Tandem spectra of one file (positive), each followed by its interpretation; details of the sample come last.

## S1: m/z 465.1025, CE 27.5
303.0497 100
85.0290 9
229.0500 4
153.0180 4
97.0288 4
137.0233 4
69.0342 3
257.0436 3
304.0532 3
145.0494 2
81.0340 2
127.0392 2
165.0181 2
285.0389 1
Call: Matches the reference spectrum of Hyperoside. Formula C21H20O12, ion [M+H]+, structure O=c1c(OC2OC(CO)C(O)C(O)C2O)c(-c2ccc(O)c(O)c2)oc2cc(O)cc(O)c12. Could also be Isoquercitroside (O=c1c(OC2OC(C(O)CO)C(O)C2O)c(-c2ccc(O)c(O)c2)oc2cc(O)cc(O)c12).
Peaks:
m/z 69.0342 C4H5O+
m/z 81.0340 C5H5O+
m/z 85.0290 C4H5O2+
m/z 97.0288 C5H5O2+
m/z 127.0392 C6H7O3+
m/z 137.0233 C7H5O3+
m/z 145.0494 C6H9O4+
m/z 153.0180 C7H5O4+
m/z 165.0181 C8H5O4+
m/z 229.0500 C13H9O4+
m/z 285.0389 C15H9O6+
m/z 303.0497 C15H11O7+

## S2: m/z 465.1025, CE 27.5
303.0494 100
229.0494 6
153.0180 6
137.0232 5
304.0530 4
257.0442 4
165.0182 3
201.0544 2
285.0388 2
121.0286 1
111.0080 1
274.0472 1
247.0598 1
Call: Ion formula C21H21O12+; adduct and structure open.
Peaks:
m/z 137.0232 C7H5O3+
m/z 153.0180 C7H5O4+
m/z 229.0494 C13H9O4+
m/z 303.0494 C15H11O7+

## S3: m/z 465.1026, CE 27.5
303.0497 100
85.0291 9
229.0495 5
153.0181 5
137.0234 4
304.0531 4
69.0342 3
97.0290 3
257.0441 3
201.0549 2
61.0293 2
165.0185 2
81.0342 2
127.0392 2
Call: Putatively Hyperoside (C21H20O12, [M+H]+): O=c1c(OC2OC(CO)C(O)C(O)C2O)c(-c2ccc(O)c(O)c2)oc2cc(O)cc(O)c12 Could also be Isoquercitroside (O=c1c(OC2OC(C(O)CO)C(O)C2O)c(-c2ccc(O)c(O)c2)oc2cc(O)cc(O)c12).
Peaks:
m/z 61.0293 C2H5O2+
m/z 69.0342 C4H5O+
m/z 81.0342 C5H5O+
m/z 85.0291 C4H5O2+
m/z 97.0290 C5H5O2+
m/z 127.0392 C6H7O3+
m/z 137.0234 C7H5O3+
m/z 153.0181 C7H5O4+
m/z 165.0185 C8H5O4+
m/z 201.0549 C12H9O3+
m/z 229.0495 C13H9O4+
m/z 257.0441 C14H9O5+
m/z 303.0497 C15H11O7+

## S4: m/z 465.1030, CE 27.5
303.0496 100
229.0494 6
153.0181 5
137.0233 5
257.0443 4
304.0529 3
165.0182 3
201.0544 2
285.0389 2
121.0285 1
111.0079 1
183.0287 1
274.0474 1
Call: Ion formula C21H21O12+; adduct and structure open.
Peaks:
m/z 137.0233 C7H5O3+
m/z 153.0181 C7H5O4+
m/z 229.0494 C13H9O4+
m/z 303.0496 C15H11O7+

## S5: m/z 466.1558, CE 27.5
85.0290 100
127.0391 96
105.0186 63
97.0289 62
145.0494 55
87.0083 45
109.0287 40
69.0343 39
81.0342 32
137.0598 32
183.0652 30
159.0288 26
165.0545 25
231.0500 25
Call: Ion formula C18H28NO13+; adduct and structure open.
Peaks:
m/z 69.0343 C4H5O+
m/z 81.0342 C5H5O+
m/z 85.0290 C4H5O2+
m/z 87.0083 C3H3O3+
m/z 97.0289 C5H5O2+
m/z 105.0186 C3H5O4+
m/z 109.0287 C6H5O2+
m/z 127.0391 C6H7O3+
m/z 137.0598 C8H9O2+
m/z 145.0494 C6H9O4+
m/z 159.0288 C6H7O5+
m/z 165.0545 C9H9O3+
m/z 183.0652 C9H11O4+
m/z 231.0500 C9H11O7+

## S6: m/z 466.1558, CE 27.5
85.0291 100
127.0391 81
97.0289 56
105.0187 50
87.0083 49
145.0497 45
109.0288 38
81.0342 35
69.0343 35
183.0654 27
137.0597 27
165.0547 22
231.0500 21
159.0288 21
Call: Ion formula C18H28NO13+; adduct and structure open.
Peaks:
m/z 69.0343 C4H5O+
m/z 81.0342 C5H5O+
m/z 85.0291 C4H5O2+
m/z 87.0083 C3H3O3+
m/z 97.0289 C5H5O2+
m/z 105.0187 C3H5O4+
m/z 109.0288 C6H5O2+
m/z 127.0391 C6H7O3+
m/z 137.0597 C8H9O2+
m/z 145.0497 C6H9O4+
m/z 159.0288 C6H7O5+
m/z 165.0547 C9H9O3+
m/z 183.0654 C9H11O4+
m/z 231.0500 C9H11O7+

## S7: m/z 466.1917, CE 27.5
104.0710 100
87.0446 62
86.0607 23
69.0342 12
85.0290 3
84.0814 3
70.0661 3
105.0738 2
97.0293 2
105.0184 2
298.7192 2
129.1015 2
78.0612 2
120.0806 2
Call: Best ion formula, uncertain: C19H32NO12+.
Peaks:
m/z 69.0342 C4H5O+
m/z 87.0446 C4H7O2+

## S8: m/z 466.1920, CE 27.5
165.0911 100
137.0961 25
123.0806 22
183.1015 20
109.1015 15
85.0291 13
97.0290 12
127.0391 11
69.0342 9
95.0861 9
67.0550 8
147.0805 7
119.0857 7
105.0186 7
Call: C19H32NO12+; most likely C19H28O12 as [M+NH4]+. No structure assigned.
Peaks:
m/z 67.0550 C5H7+
m/z 69.0342 C4H5O+
m/z 85.0291 C4H5O2+
m/z 95.0861 C7H11+
m/z 97.0290 C5H5O2+
m/z 105.0186 C3H5O4+
m/z 109.1015 C8H13+
m/z 119.0857 C9H11+
m/z 123.0806 C8H11O+
m/z 127.0391 C6H7O3+
m/z 137.0961 C9H13O+
m/z 147.0805 C10H11O+
m/z 165.0911 C10H13O2+
m/z 183.1015 C10H15O3+

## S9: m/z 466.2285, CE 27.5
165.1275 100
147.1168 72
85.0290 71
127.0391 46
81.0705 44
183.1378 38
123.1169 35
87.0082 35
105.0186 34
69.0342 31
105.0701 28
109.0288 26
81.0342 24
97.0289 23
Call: C20H36NO11+; most likely C20H32O11 as [M+NH4]+. No structure assigned.
Peaks:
m/z 69.0342 C4H5O+
m/z 81.0342 C5H5O+
m/z 81.0705 C6H9+
m/z 85.0290 C4H5O2+
m/z 87.0082 C3H3O3+
m/z 97.0289 C5H5O2+
m/z 105.0186 C3H5O4+
m/z 105.0701 C8H9+
m/z 109.0288 C6H5O2+
m/z 123.1169 C9H15+
m/z 127.0391 C6H7O3+
m/z 147.1168 C11H15+
m/z 165.1275 C11H17O+
m/z 183.1378 C11H19O2+

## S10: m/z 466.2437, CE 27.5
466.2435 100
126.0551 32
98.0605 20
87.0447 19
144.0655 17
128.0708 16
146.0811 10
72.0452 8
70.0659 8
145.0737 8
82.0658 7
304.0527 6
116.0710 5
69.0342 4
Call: Best ion formula, uncertain: C24H36NO8+.
Peaks:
m/z 69.0342 C4H5O+
m/z 70.0659 C4H8N+
m/z 72.0452 C3H6NO+
m/z 82.0658 C5H8N+
m/z 87.0447 C4H7O2+
m/z 98.0605 C5H8NO+
m/z 116.0710 C5H10NO2+
m/z 126.0551 C6H8NO2+
m/z 128.0708 C6H10NO2+
m/z 144.0655 C6H10NO3+
m/z 146.0811 C6H12NO3+
m/z 466.2435 precursor

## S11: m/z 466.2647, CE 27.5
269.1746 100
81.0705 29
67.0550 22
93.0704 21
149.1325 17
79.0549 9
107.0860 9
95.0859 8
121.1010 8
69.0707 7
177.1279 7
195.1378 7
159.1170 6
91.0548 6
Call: C21H40NO10+; most likely C21H36O10 as [M+NH4]+. No structure assigned.
Peaks:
m/z 67.0550 C5H7+
m/z 69.0707 C5H9+
m/z 79.0549 C6H7+
m/z 81.0705 C6H9+
m/z 91.0548 C7H7+
m/z 93.0704 C7H9+
m/z 95.0859 C7H11+
m/z 107.0860 C8H11+
m/z 121.1010 C9H13+
m/z 149.1325 C11H17+
m/z 159.1170 C12H15+
m/z 177.1279 C12H17O+
m/z 195.1378 C12H19O2+
m/z 269.1746 C15H25O4+

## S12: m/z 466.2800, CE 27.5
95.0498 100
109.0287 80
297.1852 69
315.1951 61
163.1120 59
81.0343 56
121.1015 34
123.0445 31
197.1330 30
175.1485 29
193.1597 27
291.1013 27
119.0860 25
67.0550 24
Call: C25H40NO7+; most likely C25H36O7 as [M+NH4]+. No structure assigned.
Peaks:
m/z 67.0550 C5H7+
m/z 81.0343 C5H5O+
m/z 95.0498 C6H7O+
m/z 109.0287 C6H5O2+
m/z 119.0860 C9H11+
m/z 121.1015 C9H13+
m/z 123.0445 C7H7O2+
m/z 163.1120 C11H15O+
m/z 175.1485 C13H19+
m/z 193.1597 C13H21O+
m/z 197.1330 C15H17+
m/z 315.1951 C20H27O3+

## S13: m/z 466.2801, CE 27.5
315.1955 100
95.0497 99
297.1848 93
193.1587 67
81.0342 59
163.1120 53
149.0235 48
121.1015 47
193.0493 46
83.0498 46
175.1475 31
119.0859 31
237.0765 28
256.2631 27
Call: Ion formula C25H40NO7+; adduct and structure open. Likely class: Prenol lipids.
Peaks:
m/z 81.0342 C5H5O+
m/z 83.0498 C5H7O+
m/z 95.0497 C6H7O+
m/z 119.0859 C9H11+
m/z 121.1015 C9H13+
m/z 149.0235 C8H5O3+
m/z 163.1120 C11H15O+
m/z 175.1475 C13H19+
m/z 193.0493 C10H9O4+
m/z 193.1587 C13H21O+
m/z 237.0765 C12H13O5+
m/z 256.2631 C16H34NO+
m/z 315.1955 C20H27O3+

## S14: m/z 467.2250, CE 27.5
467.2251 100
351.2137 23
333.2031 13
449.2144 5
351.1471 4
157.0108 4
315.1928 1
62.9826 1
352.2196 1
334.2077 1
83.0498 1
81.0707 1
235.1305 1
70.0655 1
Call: C22H36NaO9+; most likely C22H36O9 as [M+Na]+. No structure assigned.
Peaks:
m/z 157.0108 C4H6NaO5+
m/z 315.1928 C18H28NaO3+
m/z 333.2031 C18H30NaO4+
m/z 351.2137 C18H32NaO5+
m/z 449.2144 C22H34NaO8+
m/z 467.2251 precursor

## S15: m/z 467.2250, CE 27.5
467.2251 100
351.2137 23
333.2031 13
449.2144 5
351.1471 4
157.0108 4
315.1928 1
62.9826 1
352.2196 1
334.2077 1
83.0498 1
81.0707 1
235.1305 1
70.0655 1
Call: C22H36NaO9+; most likely C22H36O9 as [M+Na]+. No structure assigned.
Peaks:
m/z 157.0108 C4H6NaO5+
m/z 315.1928 C18H28NaO3+
m/z 333.2031 C18H30NaO4+
m/z 351.2137 C18H32NaO5+
m/z 449.2144 C22H34NaO8+
m/z 467.2251 precursor

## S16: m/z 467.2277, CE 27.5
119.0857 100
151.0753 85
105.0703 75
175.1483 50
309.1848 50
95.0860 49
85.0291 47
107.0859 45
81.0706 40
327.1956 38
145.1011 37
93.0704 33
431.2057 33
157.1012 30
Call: Ion formula C24H35O9+; adduct and structure open.
Peaks:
m/z 81.0706 C6H9+
m/z 85.0291 C4H5O2+
m/z 93.0704 C7H9+
m/z 95.0860 C7H11+
m/z 105.0703 C8H9+
m/z 107.0859 C8H11+
m/z 119.0857 C9H11+
m/z 145.1011 C11H13+
m/z 151.0753 C9H11O2+
m/z 157.1012 C12H13+
m/z 175.1483 C13H19+
m/z 309.1848 C21H25O2+
m/z 327.1956 C21H27O3+
m/z 431.2057 C24H31O7+

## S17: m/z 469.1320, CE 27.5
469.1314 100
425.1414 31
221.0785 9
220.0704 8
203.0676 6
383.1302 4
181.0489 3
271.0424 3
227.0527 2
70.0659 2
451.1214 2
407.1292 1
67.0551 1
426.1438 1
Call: C19H26NaO12+; most likely C19H26O12 as [M+Na]+. No structure assigned.
Peaks:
m/z 181.0489 C9H9O4+
m/z 203.0676 C10H12NaO3+
m/z 220.0704 C10H13NaO4+•
m/z 221.0785 C10H14NaO4+
m/z 227.0527 C8H12NaO6+
m/z 271.0424 C9H12NaO8+
m/z 425.1414 C18H26NaO10+
m/z 451.1214 C19H24NaO11+
m/z 469.1314 precursor

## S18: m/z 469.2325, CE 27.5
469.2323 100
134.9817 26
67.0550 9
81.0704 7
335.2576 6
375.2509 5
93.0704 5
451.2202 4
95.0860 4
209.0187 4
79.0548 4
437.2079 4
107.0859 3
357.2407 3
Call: C22H39NaO7P+; most likely C22H39O7P as [M+Na]+. No structure assigned.
Peaks:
m/z 67.0550 C5H7+
m/z 79.0548 C6H7+
m/z 81.0704 C6H9+
m/z 93.0704 C7H9+
m/z 95.0860 C7H11+
m/z 107.0859 C8H11+
m/z 134.9817 CH5NaO4P+
m/z 209.0187 C4H11NaO6P+
m/z 335.2576 C21H35O3+
m/z 375.2509 C21H36NaO4+
m/z 437.2079 C21H35NaO6P+
m/z 469.2323 precursor

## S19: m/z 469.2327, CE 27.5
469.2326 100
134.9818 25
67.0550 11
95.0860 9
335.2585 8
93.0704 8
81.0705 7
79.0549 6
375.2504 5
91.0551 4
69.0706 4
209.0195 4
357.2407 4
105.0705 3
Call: C22H39NaO7P+; most likely C22H39O7P as [M+Na]+. No structure assigned.
Peaks:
m/z 67.0550 C5H7+
m/z 69.0706 C5H9+
m/z 79.0549 C6H7+
m/z 81.0705 C6H9+
m/z 91.0551 C7H7+
m/z 93.0704 C7H9+
m/z 95.0860 C7H11+
m/z 105.0705 C8H9+
m/z 134.9818 CH5NaO4P+
m/z 209.0195 C4H11NaO6P+
m/z 335.2585 C21H35O3+
m/z 375.2504 C21H36NaO4+
m/z 469.2326 precursor

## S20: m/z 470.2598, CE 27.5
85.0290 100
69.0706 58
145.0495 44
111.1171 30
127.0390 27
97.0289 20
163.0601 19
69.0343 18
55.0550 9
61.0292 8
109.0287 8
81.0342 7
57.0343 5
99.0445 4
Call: C20H40NO11+; most likely C20H36O11 as [M+NH4]+. No structure assigned.
Peaks:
m/z 55.0550 C4H7+
m/z 57.0343 C3H5O+
m/z 61.0292 C2H5O2+
m/z 69.0343 C4H5O+
m/z 69.0706 C5H9+
m/z 81.0342 C5H5O+
m/z 85.0290 C4H5O2+
m/z 97.0289 C5H5O2+
m/z 99.0445 C5H7O2+
m/z 109.0287 C6H5O2+
m/z 111.1171 C8H15+
m/z 127.0390 C6H7O3+
m/z 145.0495 C6H9O4+
m/z 163.0601 C6H11O5+

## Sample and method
Source given for the study: Leonurus japonicus
Instrument: Q Exactive
Title: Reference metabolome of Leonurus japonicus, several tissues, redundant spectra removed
